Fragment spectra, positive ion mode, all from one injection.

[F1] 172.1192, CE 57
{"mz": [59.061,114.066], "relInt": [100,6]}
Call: Ion formula C6H14N5O+; adduct and structure open. Estimated probability 0.98. Retention time: 1.8 min.
Fragment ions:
- m/z 59.061 C2H7N2+
- m/z 114.066 C4H8N3O+ (C2H6N2 lost)

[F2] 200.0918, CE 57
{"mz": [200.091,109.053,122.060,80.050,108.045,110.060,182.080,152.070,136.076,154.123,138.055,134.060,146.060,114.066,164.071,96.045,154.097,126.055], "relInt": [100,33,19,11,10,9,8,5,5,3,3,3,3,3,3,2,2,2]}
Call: Ion C9H14NO4+, likely [M+H]+ of C9H13NO4; structure open. Estimated probability 0.90. Retention time: 2.0 min.
Fragment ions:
- m/z 80.050 C5H6N+
- m/z 96.045 C5H6NO+
- m/z 108.045 C6H6NO+ (C3H8O3 lost)
- m/z 109.053 C6H7NO+•
- m/z 110.060 C6H8NO+ (C3H6O3 lost)
- m/z 122.060 C7H8NO+ (C2H6O3 lost)
- m/z 126.055 C6H8NO2+ (C3H6O2 lost)
- m/z 134.060 C8H8NO+ (CH6O3 lost)
- m/z 136.076 C8H10NO+ (CH2O2 + H2O lost)
- m/z 138.055 C7H8NO2+ (C2H6O2 lost)
- m/z 146.060 C9H8NO+ (3 H2O lost)
- m/z 152.070 C8H10NO2+ (CH4O2 lost)
- m/z 164.071 C9H10NO2+ (2 H2O lost)
- m/z 200.091 C9H14NO4+ (precursor)

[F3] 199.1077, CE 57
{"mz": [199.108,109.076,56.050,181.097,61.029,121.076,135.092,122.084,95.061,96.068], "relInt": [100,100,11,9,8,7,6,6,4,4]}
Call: Ion formula C9H15N2O3+; adduct and structure open. Estimated probability 0.99. Retention time: 2.0 min.
Fragment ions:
- m/z 56.050 C3H6N+
- m/z 61.029 C2H5O2+
- m/z 95.061 C5H7N2+
- m/z 109.076 C6H9N2+ (C3H6O3 lost)
- m/z 121.076 C7H9N2+ (C2H6O3 lost)
- m/z 135.092 C8H11N2+ (CH2O2 + H2O lost)
- m/z 181.097 C9H13N2O2+ (H2O lost)
- m/z 199.108 C9H15N2O3+ (precursor)

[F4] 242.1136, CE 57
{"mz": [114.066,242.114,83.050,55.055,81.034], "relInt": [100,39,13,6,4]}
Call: Ion formula C10H16N3O4+; adduct and structure open. Estimated probability 0.94. Retention time: 2.0 min.
Fragment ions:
- m/z 55.055 C4H7+
- m/z 81.034 C5H5O+
- m/z 83.050 C5H7O+
- m/z 114.066 C4H8N3O+
- m/z 242.114 C10H16N3O4+ (precursor)
Possible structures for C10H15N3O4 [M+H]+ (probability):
- C=C1C(O)C(CO)OC1N1CCC(N)=NC1=O (22%)
- not listed (78%)

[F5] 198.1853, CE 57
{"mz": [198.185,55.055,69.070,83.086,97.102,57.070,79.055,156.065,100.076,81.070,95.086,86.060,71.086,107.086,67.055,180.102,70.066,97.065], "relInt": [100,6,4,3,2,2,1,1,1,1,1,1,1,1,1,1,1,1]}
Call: [M+H]+, C12H23NO, O=C1CCCCCCCCCCCN1, Azacyclotridecan-2-one [level 2] Alternative with the same formula: N-Octyl-2-pyrrolidone (CCCCCCCCN1CCCC1=O). Retention time: 2.0 min.
Fragment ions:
- m/z 55.055 C4H7+
- m/z 57.070 C4H9+
- m/z 67.055 C5H7+
- m/z 69.070 C5H9+
- m/z 71.086 C5H11+
- m/z 79.055 C6H7+
- m/z 81.070 C6H9+
- m/z 83.086 C6H11+
- m/z 86.060 C4H8NO+
- m/z 95.086 C7H11+
- m/z 97.065 C6H9O+
- m/z 97.102 C7H13+
- m/z 100.076 C5H10NO+ (C7H14 lost)
- m/z 107.086 C8H11+ (C4H13NO lost)
- m/z 198.185 C12H24NO+ (precursor)

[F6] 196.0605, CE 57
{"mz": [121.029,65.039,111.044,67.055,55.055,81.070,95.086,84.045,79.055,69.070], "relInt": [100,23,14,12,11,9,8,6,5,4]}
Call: Ion formula C9H10NO4+; adduct and structure open. Estimated probability 1.00. Retention time: 1.7 min.
Fragment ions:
- m/z 55.055 C4H7+
- m/z 65.039 C5H5+
- m/z 67.055 C5H7+
- m/z 79.055 C6H7+
- m/z 81.070 C6H9+
- m/z 84.045 C4H6NO+
- m/z 111.044 C6H7O2+ (C3H3NO2 lost)
- m/z 121.029 C7H5O2+ (C2H5NO2 lost)

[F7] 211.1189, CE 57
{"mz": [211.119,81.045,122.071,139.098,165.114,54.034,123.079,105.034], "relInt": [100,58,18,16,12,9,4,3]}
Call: Ion C9H15N4O2+, likely [M+H]+ of C9H14N4O2; structure open. Estimated probability 0.98. Retention time: 1.9 min.
Fragment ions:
- m/z 54.034 C3H4N+
- m/z 81.045 C4H5N2+
- m/z 105.034 C7H5O+
- m/z 122.071 C6H8N3+ (C3H7NO2 lost)
- m/z 139.098 C6H11N4+ (C3H4O2 lost)
- m/z 165.114 C8H13N4+ (CH2O2 lost)
- m/z 211.119 C9H15N4O2+ (precursor)
Possible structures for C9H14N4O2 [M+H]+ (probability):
- Cc1ncc(CNC(=O)C(C)O)c(N)n1 (in silico) (19%)
- not listed (81%)

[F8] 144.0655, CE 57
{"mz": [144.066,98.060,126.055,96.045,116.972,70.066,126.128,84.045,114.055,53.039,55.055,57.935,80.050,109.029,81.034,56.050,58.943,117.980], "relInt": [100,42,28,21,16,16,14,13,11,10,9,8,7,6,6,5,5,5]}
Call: Ion formula C6H10NO3+; adduct and structure open. May be an in-source fragment. Estimated probability 0.90. Retention time: 1.5 min.
Fragment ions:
- m/z 53.039 C4H5+ (C2H5NO3 lost)
- m/z 55.055 C4H7+ (C2H3NO3 lost)
- m/z 56.050 C3H6N+ (C3H4O3 lost)
- m/z 70.066 C4H8N+ (C2H2O3 lost)
- m/z 80.050 C5H6N+ (CH2O2 + H2O lost)
- m/z 81.034 C5H5O+ (CH5NO2 lost)
- m/z 84.045 C4H6NO+ (C2H4O2 lost)
- m/z 96.045 C5H6NO+ (CH4O2 lost)
- m/z 98.060 C5H8NO+ (CH2O2 lost)
- m/z 109.029 C6H5O2+ (H2O + NH3 lost)
- m/z 114.055 C5H8NO2+ (CH2O lost)
- m/z 126.055 C6H8NO2+ (H2O lost)
- m/z 144.066 C6H10NO3+ (precursor)

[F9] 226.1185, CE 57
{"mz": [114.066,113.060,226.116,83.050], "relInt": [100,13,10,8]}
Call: Best ion formula, uncertain: C10H16N3O3+. Estimated probability 0.56. Retention time: 1.7 min.
Fragment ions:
- m/z 83.050 C5H7O+
- m/z 113.060 C6H9O2+
- m/z 114.066 C4H8N3O+

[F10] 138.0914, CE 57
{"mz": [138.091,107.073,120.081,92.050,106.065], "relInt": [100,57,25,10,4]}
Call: Ion formula C8H12NO+; adduct and structure open. Likely class: Pyridines and derivatives. May be an in-source fragment. Estimated probability 1.00. Retention time: 1.9 min.
Fragment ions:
- m/z 92.050 C6H6N+ (C2H6O lost)
- m/z 106.065 C7H8N+ (CH4O lost)
- m/z 107.073 C7H9N+•
- m/z 120.081 C8H10N+ (H2O lost)
- m/z 138.091 C8H12NO+ (precursor)

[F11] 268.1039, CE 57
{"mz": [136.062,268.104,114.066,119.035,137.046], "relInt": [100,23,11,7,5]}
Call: Level 2: Adenosine | C10H13N5O4 | [M+H]+ | Nc1ncnc2c1ncn2C1OC(CO)C(O)C1O Isomers are not excluded. Retention time: 1.7 min.
Fragment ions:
- m/z 119.035 C5H3N4+
- m/z 136.062 C5H6N5+ protonated adenine
- m/z 137.046 C5H5N4O+
- m/z 268.104 C10H14N5O4+ (precursor)

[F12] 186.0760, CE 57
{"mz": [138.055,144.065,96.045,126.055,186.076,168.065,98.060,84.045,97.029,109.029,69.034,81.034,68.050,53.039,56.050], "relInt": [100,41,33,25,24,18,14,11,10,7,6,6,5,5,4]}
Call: Ion formula C8H12NO4+; adduct and structure open. Estimated probability 1.00. Retention time: 1.4 min.
Fragment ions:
- m/z 53.039 C4H5+
- m/z 56.050 C3H6N+
- m/z 68.050 C4H6N+
- m/z 69.034 C4H5O+
- m/z 81.034 C5H5O+
- m/z 84.045 C4H6NO+
- m/z 96.045 C5H6NO+ (C3H6O3 lost)
- m/z 97.029 C5H5O2+ (C3H7NO2 lost)
- m/z 98.060 C5H8NO+ (C3H4O3 lost)
- m/z 109.029 C6H5O2+ (C2H7NO2 lost)
- m/z 126.055 C6H8NO2+ (C2H4O2 lost)
- m/z 138.055 C7H8NO2+ (CH4O2 lost)
- m/z 144.065 C6H10NO3+ (C2H2O lost)
- m/z 168.065 C8H10NO3+ (H2O lost)
- m/z 186.076 C8H12NO4+ (precursor)
Possible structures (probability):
- N-acetylglucosamine, CC(=O)NC1C(O)OC(CO)C(O)C1O as [M+H-2H2O]+ (30%)
- N-Acetyl-D-Mannosamine, CC(=O)NC(C=O)C(O)C(O)C(O)CO as [M+H-2H2O]+ (13%)
- CC(=O)NC1C2OCC(O2)C(O)C1O as [M+H-H2O]+ (9%)
- 2-Acetamidoglucal, CC(=O)NC1=COC(CO)C(O)C1O as [M+H-H2O]+ (8%)
- CC(=O)NC1=CC(O)C(CO)OC1O as [M+H-H2O]+ (6%)
- not listed (34%)

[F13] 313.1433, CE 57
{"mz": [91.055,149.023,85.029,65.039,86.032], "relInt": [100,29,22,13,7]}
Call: Ion formula C19H21O4+; adduct and structure open. Estimated probability 1.00. Retention time: 1.5 min.
Fragment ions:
- m/z 65.039 C5H5+
- m/z 85.029 C4H5O2+
- m/z 91.055 C7H7+
- m/z 149.023 C8H5O3+

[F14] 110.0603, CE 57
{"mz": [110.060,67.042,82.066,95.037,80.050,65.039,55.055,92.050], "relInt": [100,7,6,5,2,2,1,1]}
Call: Ion formula C6H8NO+; adduct and structure open. Likely class: Pyridines and derivatives. Estimated probability 1.00. Retention time: 2.0 min.
Fragment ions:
- m/z 55.055 C4H7+ (C2HNO lost)
- m/z 65.039 C5H5+ (CH3NO lost)
- m/z 80.050 C5H6N+ (CH2O lost)
- m/z 82.066 C5H8N+ (CO lost)
- m/z 92.050 C6H6N+ (H2O lost)
- m/z 95.037 C5H5NO+•
- m/z 110.060 C6H8NO+ (precursor)

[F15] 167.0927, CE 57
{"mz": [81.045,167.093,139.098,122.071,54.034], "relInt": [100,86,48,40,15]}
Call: Ion formula C7H11N4O+; adduct and structure open. Estimated probability 1.00. Retention time: 1.8 min.
Fragment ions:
- m/z 54.034 C3H4N+
- m/z 81.045 C4H5N2+ (C3H6N2O lost)
- m/z 122.071 C6H8N3+ (CH3NO lost)
- m/z 139.098 C6H11N4+ (CO lost)
- m/z 167.093 C7H11N4O+ (precursor)

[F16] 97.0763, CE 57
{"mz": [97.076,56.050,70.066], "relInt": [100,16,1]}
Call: Ion formula C5H9N2+; adduct and structure open. Estimated probability 1.00. Retention time: 1.7 min.
Fragment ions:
- m/z 56.050 C3H6N+ (C2H3N lost)
- m/z 70.066 C4H8N+ (HCN lost)
- m/z 97.076 C5H9N2+ (precursor)

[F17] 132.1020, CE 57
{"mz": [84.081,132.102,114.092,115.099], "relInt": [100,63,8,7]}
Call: Ion C6H14NO2+, likely [M+H]+ of C6H13NO2; structure open. Estimated probability 0.84. Retention time: 2.0 min.
Fragment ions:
- m/z 84.081 C5H10N+ (CH4O2 lost)
- m/z 114.092 C6H12NO+ (H2O lost)
- m/z 132.102 C6H14NO2+ (precursor)
Possible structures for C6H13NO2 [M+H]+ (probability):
- N-Methylvaline, CNC(C(=O)O)C(C)C (9%)
- Leucine, CC(C)CC(N)C(=O)O (8%)
- not listed (83%)

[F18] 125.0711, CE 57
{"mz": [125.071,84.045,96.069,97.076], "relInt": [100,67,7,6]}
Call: Ion formula C6H9N2O+; adduct and structure open. Estimated probability 1.00. Retention time: 1.5 min.
Fragment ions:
- m/z 84.045 C4H6NO+ (C2H3N lost)
- m/z 97.076 C5H9N2+ (CO lost)
- m/z 125.071 C6H9N2O+ (precursor)

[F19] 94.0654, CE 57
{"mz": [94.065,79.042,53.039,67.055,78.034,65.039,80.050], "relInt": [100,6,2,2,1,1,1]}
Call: Ion formula C6H8N+; adduct and structure open. Estimated probability 0.99. Retention time: 1.6 min.
Fragment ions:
- m/z 53.039 C4H5+ (C2H3N lost)
- m/z 65.039 C5H5+ (CH3N lost)
- m/z 67.055 C5H7+ (HCN lost)
- m/z 78.034 C5H4N+ (CH4 lost)
- m/z 79.042 C5H5N+•
- m/z 80.050 C5H6N+ (CH2 lost)
- m/z 94.065 C6H8N+ (precursor)

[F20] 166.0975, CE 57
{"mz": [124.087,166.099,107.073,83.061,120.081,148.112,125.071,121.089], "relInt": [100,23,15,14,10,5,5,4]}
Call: Ion C8H12N3O+, likely [M+H]+ of C8H11N3O; structure open. Estimated probability 0.83. Retention time: 1.4 min.
Fragment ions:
- m/z 83.061 C4H7N2+ (C4H5NO lost)
- m/z 107.073 C7H9N+•
- m/z 124.087 C6H10N3+ (C2H2O lost)
- m/z 125.071 C6H9N2O+ (C2H3N lost)
- m/z 166.099 C8H12N3O+ (precursor)

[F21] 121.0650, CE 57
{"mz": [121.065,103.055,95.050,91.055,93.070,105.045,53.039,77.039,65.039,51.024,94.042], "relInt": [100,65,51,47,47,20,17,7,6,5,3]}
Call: Ion formula C8H9O+; adduct and structure open. Estimated probability 1.00. Retention time: 1.9 min.
Fragment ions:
- m/z 51.024 C4H3+ (C4H6O lost)
- m/z 53.039 C4H5+ (C4H4O lost)
- m/z 65.039 C5H5+ (C3H4O lost)
- m/z 77.039 C6H5+ (C2H4O lost)
- m/z 91.055 C7H7+ (CH2O lost)
- m/z 93.070 C7H9+ (CO lost)
- m/z 95.050 C6H7O+ (C2H2 lost)
- m/z 103.055 C8H7+ (H2O lost)
- m/z 121.065 C8H9O+ (precursor)

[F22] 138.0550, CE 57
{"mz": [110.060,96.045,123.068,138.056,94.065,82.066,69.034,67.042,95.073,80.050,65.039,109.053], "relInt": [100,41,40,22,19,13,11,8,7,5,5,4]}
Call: Ion formula C7H8NO2+; adduct and structure open. Estimated probability 1.00. Retention time: 1.4 min.
Fragment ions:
- m/z 65.039 C5H5+ (C2H3NO2 lost)
- m/z 69.034 C4H5O+ (C3H3NO lost)
- m/z 80.050 C5H6N+ (C2H2O2 lost)
- m/z 82.066 C5H8N+ (C2O2 lost)
- m/z 94.065 C6H8N+ (CO2 lost)
- m/z 96.045 C5H6NO+ (C2H2O lost)
- m/z 110.060 C6H8NO+ (CO lost)
- m/z 138.056 C7H8NO2+ (precursor)

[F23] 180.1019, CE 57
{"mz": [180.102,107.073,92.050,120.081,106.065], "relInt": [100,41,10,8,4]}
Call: Ion formula C10H14NO2+; adduct and structure open. Estimated probability 0.99. Retention time: 2.1 min.
Fragment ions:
- m/z 92.050 C6H6N+ (C4H8O2 lost)
- m/z 106.065 C7H8N+ (C3H6O2 lost)
- m/z 107.073 C7H9N+•
- m/z 120.081 C8H10N+ (C2H4O2 lost)
- m/z 180.102 C10H14NO2+ (precursor)
Possible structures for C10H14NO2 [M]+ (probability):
- methyl 3-(1-methylpyridin-1-ium-3-yl)propanoate, COC(=O)CCc1ccc[n+](C)c1 (25%)
- C[n+]1cccc(CCCC(=O)O)c1 (in silico) (5%)
- C[n+]1ccccc1CCCC(=O)O (in silico) (5%)
- not listed (65%)

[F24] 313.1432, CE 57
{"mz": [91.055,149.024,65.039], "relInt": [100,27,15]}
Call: Ion formula C19H21O4+; adduct and structure open. Estimated probability 1.00. Retention time: 2.1 min.
Fragment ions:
- m/z 65.039 C5H5+
- m/z 91.055 C7H7+
- m/z 149.024 C8H5O3+

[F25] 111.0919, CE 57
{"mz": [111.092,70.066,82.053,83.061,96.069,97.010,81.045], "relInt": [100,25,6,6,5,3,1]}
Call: Ion formula C6H11N2+; adduct and structure open. Estimated probability 1.00. Retention time: 1.5 min.
Fragment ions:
- m/z 70.066 C4H8N+ (C2H3N lost)
- m/z 81.045 C4H5N2+ (C2H6 lost)
- m/z 83.061 C4H7N2+ (C2H4 lost)
- m/z 111.092 C6H11N2+ (precursor)

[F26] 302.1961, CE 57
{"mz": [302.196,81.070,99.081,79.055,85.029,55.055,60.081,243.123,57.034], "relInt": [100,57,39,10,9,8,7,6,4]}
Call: Ion C15H28NO5+, likely [M+H]+ of C15H27NO5; structure open. Estimated probability 0.73. Retention time: 1.9 min.
Fragment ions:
- m/z 55.055 C4H7+
- m/z 57.034 C3H5O+
- m/z 60.081 C3H10N+
- m/z 79.055 C6H7+
- m/z 81.070 C6H9+
- m/z 85.029 C4H5O2+
- m/z 99.081 C6H11O+
- m/z 243.123 C12H19O5+ (C3H9N lost)
- m/z 302.196 C15H28NO5+ (precursor)

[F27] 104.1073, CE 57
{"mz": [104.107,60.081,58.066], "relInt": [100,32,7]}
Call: C5H14NO, seen as [M]+; assigned to Choline, C[N+](C)(C)CCO. Estimated probability 0.93. Retention time: 1.9 min.
Fragment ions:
- m/z 58.066 C3H8N+ dimethyliminium
- m/z 60.081 C3H10N+ protonated trimethylamine
- m/z 104.107 C5H14NO+ (precursor)
Possible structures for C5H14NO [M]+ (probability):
- Choline, C[N+](C)(C)CCO (93%)
- not listed (7%)

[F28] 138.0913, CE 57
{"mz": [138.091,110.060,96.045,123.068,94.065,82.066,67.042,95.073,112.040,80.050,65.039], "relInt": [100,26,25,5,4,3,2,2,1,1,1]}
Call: Ion C8H12NO+, likely [M+H]+ of C8H11NO; structure open. Estimated probability 0.81. Retention time: 1.5 min.
Fragment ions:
- m/z 65.039 C5H5+ (C3H7NO lost)
- m/z 80.050 C5H6N+ (C3H6O lost)
- m/z 82.066 C5H8N+ (C3H4O lost)
- m/z 94.065 C6H8N+ (C2H4O lost)
- m/z 96.045 C5H6NO+ (C3H6 lost)
- m/z 110.060 C6H8NO+ (C2H4 lost)
- m/z 123.068 C7H9NO+•
- m/z 138.091 C8H12NO+ (precursor)
Possible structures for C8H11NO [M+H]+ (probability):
- 2-Ethyl-3-hydroxy-6-methylpyridine, CCc1nc(C)ccc1O (9%)
- 2-propan-2-ylpyridin-3-ol, CC(C)c1ncccc1O (3%)
- not listed (88%)

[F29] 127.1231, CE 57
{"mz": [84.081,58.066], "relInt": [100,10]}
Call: Ion formula C7H15N2+; adduct and structure open. Estimated probability 0.99. Retention time: 2.0 min.
Fragment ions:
- m/z 58.066 C3H8N+ (C4H7N lost)
- m/z 84.081 C5H10N+ (C2H5N lost)

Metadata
MS platform: Thermo Q Exactive HF hybrid Orbitrap
Run type: medium control
Material: bacterial growth medium
Medium: Brain Heart Infusion
Sample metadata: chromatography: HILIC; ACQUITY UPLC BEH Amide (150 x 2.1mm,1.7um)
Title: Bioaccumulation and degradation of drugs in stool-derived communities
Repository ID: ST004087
